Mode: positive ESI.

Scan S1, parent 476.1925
144.081 (3, C10H10N+), 168.081 (6, C12H10N+), 185.107 (100, C12H13N2+), 213.102 (32, C13H13N2O+), 228.076 (10, C12H10N3O2+), 240.076 (2, C13H10N3O2+)
Assignment: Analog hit: Scequinadoline I | CC(C)C1(O)NC(=O)C(CC2(O)c3ccccc3N3C(=O)C(C)(C)NC32)n2c1nc1ccccc1c2=O | [M+H]+ | delta -28.0313 | -C2H4. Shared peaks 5, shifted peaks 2. Formula C25H25N5O5, [M+H]+. The formula is firmer than the structure. Retention time: 259 s.

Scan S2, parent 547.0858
70.066 (4), 132.066 (8), 189.018 (11), 191.037 (7), 242.951 (7), 273.044 (8), 277.073 (9), 313.070 (9, C17H13O6+), 314.079 (7), 315.086 (41), 341.062 (100, C18H13O7+), 342.069 (11), 378.163 (9), 459.074 (6), 473.090 (16), 483.080 (4), 485.087 (34, C27H17O9+), 491.099 (12, C26H19O10+), 498.465 (3), 501.079 (28, C27H17O10+), 501.840 (4), 507.110 (4), 519.034 (5), 519.091 (46, C27H19O11+), 526.113 (7), 529.076 (24, C28H17O11+), 529.264 (4), 547.088 (67, precursor)
Assignment: Likely formula C28H18O12 ([M+H]+, ion C28H19O12+). (p = 0.93). Retention time: 253 s.
Possible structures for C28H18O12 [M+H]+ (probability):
CC1Cc2cc(O)c3c(c2C(=O)O1)C(=O)C(O)=C(C1=C(O)C(=O)c2c(c(O)cc4c2C(=O)OC(C)C4)C1=O)C3=O, p=0.21
Bisnorxanthomegnin, CC1Cc2cc3c(c(O)c2C(=O)O1)C(O)=C(C1=C(O)c2c(cc4c(c2O)C(=O)OC(C)C4)C(=O)C1=O)C(=O)C3=O, p=0.16
O=C1C=C(O)C(=C2C(=O)C(c3c(O)cc(O)c(-c4cc(O)cc(O)c4)c3O)=C2O)C(O)=C1c1cc(O)cc(O)c1, p=0.09
something else, p=0.54

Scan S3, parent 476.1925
55.018 (4, C3H3O+), 120.043 (3), 185.105 (13), 186.220 (7), 187.226 (5), 213.102 (100, C13H13N2O+), 228.075 (7, C12H10N3O2+), 240.072 (2), 246.086 (10, C12H12N3O3+), 299.132 (2), 316.129 (3), 327.161 (5), 374.168 (3), 383.173 (2), 412.172 (4), 430.185 (3), 440.171 (11, C25H22N5O3+), 458.182 (18, C25H24N5O4+)
Assignment: Likely formula C25H25N5O5 ([M+H]+, ion C25H26N5O5+). Class: Diazanaphthalenes. (p = 0.86). Retention time: 263 s.

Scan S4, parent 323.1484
67.055 (3), 95.085 (5, C7H11+), 109.101 (3), 141.092 (2), 175.039 (14, C10H7O3+), 187.037 (3), 189.018 (3), 189.053 (6, C11H9O3+), 191.071 (2), 193.049 (5, C10H9O4+), 201.127 (2), 203.034 (3), 205.049 (5, C11H9O4+), 207.066 (2), 217.047 (3), 259.132 (6, C16H19O3+), 269.116 (19, C17H17O3+), 287.127 (100, C17H19O4+), 305.139 (5, C17H21O5+)
Assignment: Likely formula C17H22O6 ([M+H]+, ion C17H23O6+). (p = 0.90). Retention time: 253 s.

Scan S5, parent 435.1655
113.108 (4), 147.053 (7), 173.071 (4, C10H9N2O+), 186.220 (13), 187.226 (8), 217.062 (6), 243.113 (4, C14H15N2O2+), 271.107 (100, C15H15N2O3+), 394.081 (2), 417.156 (60, C23H21N4O4+), 417.203 (2), 435.162 (11, precursor)
Assignment: Formula C23H22N4O5, ion [M+H]+. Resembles Tryptoquivaline Q (CC1(C)NC2N(C1=O)c1ccccc1C2(O)CC(C(=O)O)n1cnc2ccccc2c1=O) but not peak for peak; possibly an isomer. Retention time: 252 s.

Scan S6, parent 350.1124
120.044 (14, C7H6NO+), 130.064 (19, C9H8N+), 132.046 (8), 140.072 (3), 147.054 (16, C8H7N2O+), 158.070 (2, C9H8N3+), 160.077 (3), 176.066 (17), 187.051 (2, C10H7N2O2+), 199.051 (17), 204.065 (29, C11H10NO3+), 205.063 (6), 217.058 (4), 288.112 (10, C18H14N3O+), 304.109 (14, C18H14N3O2+), 332.102 (20, C19H14N3O3+), 350.113 (100, precursor)
Assignment: The ion is C19H16N3O4+. (p = 0.99). Retention time: 248 s.

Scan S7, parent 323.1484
67.054 (4), 69.069 (2), 81.070 (3), 95.085 (6, C7H11+), 107.049 (3), 109.101 (5, C8H13+), 173.134 (3), 175.039 (10, C10H7O3+), 187.037 (5), 189.055 (8, C11H9O3+), 193.049 (3), 199.073 (3), 201.054 (4), 203.034 (4), 207.066 (3), 215.072 (2), 217.051 (3), 259.134 (5, C16H19O3+), 269.117 (17, C17H17O3+), 277.142 (2), 287.127 (100, C17H19O4+), 305.136 (3), 323.148 (5, precursor)
Assignment: Likely formula C17H22O6 ([M+H]+, ion C17H23O6+). (p = 0.91). Retention time: 250 s.

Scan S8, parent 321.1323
67.053 (5, C5H7+), 111.080 (5, C7H11O+), 193.020 (1), 215.071 (6, C13H11O3+), 216.991 (4), 275.127 (5, C16H19O4+), 285.111 (12, C17H17O4+), 291.117 (4), 303.123 (71, C17H19O5+), 321.132 (100, precursor)
Assignment: Likely formula C17H20O6 ([M+H]+, ion C17H21O6+). (p = 0.93). Retention time: 260 s.
Possible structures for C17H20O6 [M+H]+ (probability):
CC(CO)C1CCC2=Cc3c(cc(CC(=O)O)oc3=O)OC2C1, p=0.21
mycophenolic acid, COc1c(C)c2c(c(O)c1CC=C(C)CCC(=O)O)C(=O)OC2, p=0.20
CC(=CCc1c(O)c2c(c(C)c1CO)COC2=O)CCC(=O)O, p=0.07
something else, p=0.52

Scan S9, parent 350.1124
84.082 (3), 104.049 (6, C7H6N+), 108.055 (2), 115.055 (7, C9H7+), 117.057 (14, C8H7N+•), 118.064 (3), 120.044 (33, C7H6NO+), 129.045 (6, C8H5N2+), 130.065 (100, C9H8N+), 132.043 (68, C8H6NO+), 132.081 (8, C9H10N+), 147.055 (78, C8H7N2O+), 158.059 (29, C10H8NO+), 159.053 (6), 167.058 (5), 173.071 (8, C10H9N2O+), 177.998 (6), 186.125 (6), 214.068 (5), 217.062 (8), 286.094 (7)
Assignment: Likely formula C19H15N3O4 ([M+H]+, ion C19H16N3O4+). (p = 0.93). Retention time: 248 s.

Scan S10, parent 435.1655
84.079 (3), 147.057 (7), 183.092 (5), 186.221 (19), 195.115 (3), 199.050 (2), 199.124 (8), 205.059 (3, C10H9N2O3+), 213.104 (5), 217.057 (3, C6H9N4O5+), 243.113 (33, C14H15N2O2+), 271.088 (2), 271.108 (100, C15H15N2O3+), 286.097 (8, C18H12N3O+), 288.111 (3), 381.132 (2)
Assignment: Tentative: Tryptoquivaline Q (C23H22N4O5, [M+H]+), CC1(C)NC2N(C1=O)c1ccccc1C2(O)CC(C(=O)O)n1cnc2ccccc2c1=O, or a close isomer. Retention time: 252 s.

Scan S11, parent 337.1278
95.089 (4), 105.070 (6, C8H9+), 189.018 (5), 217.057 (2), 255.102 (2, C16H15O3+), 273.112 (9, C16H17O4+), 283.092 (5), 299.365 (1), 301.108 (16, C17H17O5+), 319.117 (39, C17H19O6+), 337.128 (100, precursor)
Assignment: Best ion formula, uncertain: C17H21O7+. (p = 0.61). Retention time: 251 s.

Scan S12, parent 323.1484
67.054 (4, C5H7+), 69.069 (6, C5H9+), 95.087 (2), 109.101 (9, C8H13+), 112.084 (2), 121.065 (4), 175.039 (17, C10H7O3+), 175.077 (3), 183.041 (2), 187.037 (4), 189.051 (6), 191.033 (2), 200.046 (3), 201.054 (5), 203.030 (2), 213.053 (4), 213.129 (5), 215.067 (5), 217.048 (9), 227.069 (4, C14H11O3+), 231.135 (2), 259.131 (10, C16H19O3+), 269.117 (32, C17H17O3+), 287.128 (100, C17H19O4+), 305.136 (6, C17H21O5+)
Assignment: Likely formula C17H22O6 ([M+H]+, ion C17H23O6+). (p = 0.90). Retention time: 259 s.

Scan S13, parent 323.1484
81.069 (2), 95.086 (3), 175.038 (11, C10H7O3+), 189.056 (3), 191.034 (2), 193.049 (2), 199.037 (2), 201.055 (4), 217.048 (5), 227.071 (2), 259.132 (6, C16H19O3+), 269.117 (14, C17H17O3+), 287.128 (100, C17H19O4+), 305.136 (8, C17H21O5+)
Assignment: Likely formula C17H22O6 ([M+H]+, ion C17H23O6+). (p = 0.84). Retention time: 251 s.

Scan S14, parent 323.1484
57.032 (4, C3H5O+), 73.066 (3), 83.086 (3), 95.085 (6, C7H11+), 109.100 (3), 131.083 (4), 163.075 (3), 173.131 (3), 175.038 (11, C10H7O3+), 187.038 (4), 189.016 (2), 189.056 (2), 193.049 (10, C10H9O4+), 205.049 (6, C11H9O4+), 217.049 (10), 217.118 (3), 227.069 (3), 257.115 (2), 259.136 (5), 269.117 (20, C17H17O3+), 287.127 (100, C17H19O4+), 305.137 (7, C17H21O5+), 323.149 (3, precursor)
Assignment: Likely formula C17H22O6 ([M+H]+, ion C17H23O6+). (p = 0.90). Retention time: 262 s.

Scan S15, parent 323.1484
67.053 (5, C5H7+), 95.085 (4, C7H11+), 105.070 (2), 113.093 (3), 175.040 (13, C10H7O3+), 187.038 (4), 189.056 (6), 191.033 (3), 193.050 (5, C10H9O4+), 199.040 (2), 201.054 (4), 203.029 (2), 217.049 (5), 227.069 (2), 231.065 (2), 259.131 (4), 269.117 (18, C17H17O3+), 287.127 (100, C17H19O4+), 305.136 (7, C17H21O5+)
Assignment: Likely formula C17H22O6 ([M+H]+, ion C17H23O6+). (p = 0.92). Retention time: 249 s.

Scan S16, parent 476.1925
185.108 (10, C12H13N2+), 213.102 (100, C13H13N2O+), 228.077 (8, C12H10N3O2+), 246.087 (10, C12H12N3O3+), 270.125 (3), 440.170 (10, C25H22N5O3+), 458.181 (26, C25H24N5O4+)
Assignment: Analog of Scequinadoline I (CC(C)C1(O)NC(=O)C(CC2(O)c3ccccc3N3C(=O)C(C)(C)NC32)n2c1nc1ccccc1c2=O); mass difference -28.0313, -C2H4. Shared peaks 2, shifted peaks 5. So [M+H]+ of C25H25N5O5. Treat the relationship as a lead only. Retention time: 259 s.

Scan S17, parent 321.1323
43.018 (8, C2H3O+), 43.054 (5, C3H7+), 55.055 (5, C4H7+), 69.069 (10), 93.073 (3), 95.081 (8), 107.049 (7, C7H7O+), 111.080 (4), 128.069 (4), 173.021 (6), 173.094 (8), 174.031 (3), 177.021 (5), 189.022 (5), 191.014 (5), 191.033 (13, C10H7O4+), 193.102 (7, C15H13+), 199.041 (5), 215.071 (14, C13H11O3+), 215.101 (8), 217.049 (26, C12H9O4+), 219.022 (5), 235.129 (3), 257.116 (6, C16H17O3+), 275.126 (7, C16H19O4+), 285.111 (35, C17H17O4+), 297.015 (7), 303.122 (100, C17H19O5+)
Assignment: Likely formula C17H20O6 ([M+H]+, ion C17H21O6+). (p = 0.90). Retention time: 260 s.
Possible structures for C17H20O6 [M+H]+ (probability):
mycophenolic acid, COc1c(C)c2c(c(O)c1CC=C(C)CCC(=O)O)C(=O)OC2, p=0.26
Cavoxin, CCCC=CC=CC(=O)c1c(OC)cc(CO)c(C(=O)O)c1O, p=0.04
something else, p=0.70

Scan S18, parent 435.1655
58.065 (21, C3H8N+), 84.079 (5), 129.069 (11, C10H9+), 130.067 (13), 142.067 (8), 144.076 (9, C5H10N3O2+), 147.055 (18, C8H7N2O+), 157.089 (5), 167.066 (11), 173.070 (5, C10H9N2O+), 180.083 (6), 182.097 (27), 183.091 (69, C12H11N2+), 184.075 (7, C12H10NO+), 185.070 (10, C11H9N2O+), 185.103 (9, C7H13N4O2+), 186.224 (13), 187.065 (7), 187.226 (5), 195.091 (5), 197.108 (22, C13H13N2+), 199.122 (36, C13H15N2+), 207.101 (5), 217.058 (5), 225.103 (39, C14H13N2O+), 243.113 (100, C14H15N2O2+), 271.106 (15), 278.144 (8)
Assignment: C23H22N4O5, [M+H]+: Tryptoquivaline Q or an isomer (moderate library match). CC1(C)NC2N(C1=O)c1ccccc1C2(O)CC(C(=O)O)n1cnc2ccccc2c1=O. Retention time: 252 s.

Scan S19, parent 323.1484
81.070 (3), 95.085 (6, C7H11+), 107.049 (2), 109.101 (5, C8H13+), 173.132 (3), 175.040 (15), 189.013 (3), 189.056 (13), 189.089 (2), 193.049 (5, C10H9O4+), 195.117 (2), 203.068 (3), 205.049 (4), 217.048 (3), 227.069 (5, C14H11O3+), 245.116 (2), 259.134 (11, C16H19O3+), 269.117 (19, C17H17O3+), 287.127 (100, C17H19O4+), 305.139 (6, C17H21O5+), 323.149 (4, precursor)
Assignment: Likely formula C17H22O6 ([M+H]+, ion C17H23O6+). (p = 0.91). Retention time: 255 s.

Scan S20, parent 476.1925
185.107 (14, C12H13N2+), 213.103 (100, C13H13N2O+), 228.076 (4, C12H10N3O2+), 246.086 (12, C12H12N3O3+), 270.120 (3), 351.056 (2), 440.169 (8, C25H22N5O3+), 458.181 (32, C25H24N5O4+), 476.192 (2, precursor)
Assignment: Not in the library, but it fragments like Scequinadoline I (CC(C)C1(O)NC(=O)C(CC2(O)c3ccccc3N3C(=O)C(C)(C)NC32)n2c1nc1ccccc1c2=O) offset by -28.0313 = -C2H4. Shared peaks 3, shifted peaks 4. So [M+H]+ of C25H25N5O5. The scaffold is a hypothesis. Retention time: 261 s.

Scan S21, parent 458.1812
57.058 (7), 104.031 (5), 113.105 (4), 122.071 (2), 144.080 (5, C10H10N+), 147.054 (2), 150.090 (3), 156.030 (4), 158.096 (4, C11H12N+), 168.079 (14, C12H10N+), 183.093 (4), 185.108 (100, C12H13N2+), 199.045 (3), 199.077 (2), 213.103 (40, C13H13N2O+), 223.102 (4), 228.078 (7), 242.128 (5), 253.096 (2)
Assignment: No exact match. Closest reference: Scequinadoline I, CC(C)C1(O)NC(=O)C(CC2(O)c3ccccc3N3C(=O)C(C)(C)NC32)n2c1nc1ccccc1c2=O ([M+H-H2O]+ 486.2136), shifted by -28.0313 (-C2H4). (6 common, 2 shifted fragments) That gives C25H24N5O4+. Treat the relationship as a lead only. Co-elutes with S16, which gives this ion as a fragment: possibly formed in the source. Retention time: 258 s.

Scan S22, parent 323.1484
159.079 (2), 193.049 (4, C10H9O4+), 207.063 (3), 259.130 (2), 269.116 (4, C17H17O3+), 277.142 (3, C16H21O4+), 287.128 (56, C17H19O4+), 305.137 (31, C17H21O5+), 323.149 (100, precursor)
Assignment: Likely formula C17H22O6 ([M+H]+, ion C17H23O6+). (p = 0.87). Retention time: 261 s.

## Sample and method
Organism: Penicillium atrosanguineum
MS platform: 6545 Q-TOF LC/MS
Study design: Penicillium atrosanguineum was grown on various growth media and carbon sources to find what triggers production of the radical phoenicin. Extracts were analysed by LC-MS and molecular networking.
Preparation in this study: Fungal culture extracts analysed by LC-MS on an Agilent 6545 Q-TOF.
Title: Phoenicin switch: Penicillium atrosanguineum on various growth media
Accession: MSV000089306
